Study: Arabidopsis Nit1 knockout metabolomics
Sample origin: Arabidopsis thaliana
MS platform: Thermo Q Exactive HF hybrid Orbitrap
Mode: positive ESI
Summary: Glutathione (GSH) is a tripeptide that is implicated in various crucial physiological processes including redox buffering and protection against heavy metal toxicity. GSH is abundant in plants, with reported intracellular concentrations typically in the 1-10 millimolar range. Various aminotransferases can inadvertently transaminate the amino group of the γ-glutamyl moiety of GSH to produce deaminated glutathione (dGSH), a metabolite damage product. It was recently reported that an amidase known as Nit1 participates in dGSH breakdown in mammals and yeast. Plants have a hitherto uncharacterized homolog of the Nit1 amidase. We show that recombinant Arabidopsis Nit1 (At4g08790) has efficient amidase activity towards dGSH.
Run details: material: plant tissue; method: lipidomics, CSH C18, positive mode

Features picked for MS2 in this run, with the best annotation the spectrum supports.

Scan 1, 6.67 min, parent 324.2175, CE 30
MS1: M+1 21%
strong (>30%): 149.0235 [C8H5O3+]
medium (5-30%): 205.0866 219.1748 [C15H23O+]
weak (<5%): 251.1000
Result: C18H30NO4+; most likely C18H26O4 as [M+NH4]+. No structure assigned. Likely class: Benzene and substituted derivatives. Estimated probability 0.99.

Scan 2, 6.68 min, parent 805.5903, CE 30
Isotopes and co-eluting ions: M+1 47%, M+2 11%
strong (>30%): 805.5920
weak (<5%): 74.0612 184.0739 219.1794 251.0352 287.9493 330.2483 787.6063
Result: No annotation.

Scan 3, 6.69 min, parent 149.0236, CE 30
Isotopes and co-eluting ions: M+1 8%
strong (>30%): 149.0236 [precursor]
medium (5-30%): 121.0285 [C7H5O2+ loss of CO] 121.0394
weak (<5%): 93.0336 [C6H5O+ loss of C2O2] 111.0441
Result: Ion formula C8H5O3+; adduct and structure open. Estimated probability 1.00.

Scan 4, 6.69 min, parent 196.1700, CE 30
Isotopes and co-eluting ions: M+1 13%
strong (>30%): 196.1699 [precursor]
weak (<5%): 81.0700 [C6H9+] 84.0446 [C4H6NO+] 95.0856 [C7H11+]
Result: Ion formula C12H22NO+; adduct and structure open. Estimated probability 1.00.

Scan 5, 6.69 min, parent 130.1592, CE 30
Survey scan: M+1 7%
strong (>30%): 88.1122 [C5H14N+ loss of C3H6] 130.1592 [precursor]
medium (5-30%): 74.0965 [C4H12N+ loss of C4H8]
weak (<5%): 86.0964 119.1233
Result: Ion formula C8H20N+; adduct and structure open. Likely class: Organonitrogen compounds. Estimated probability 1.00.
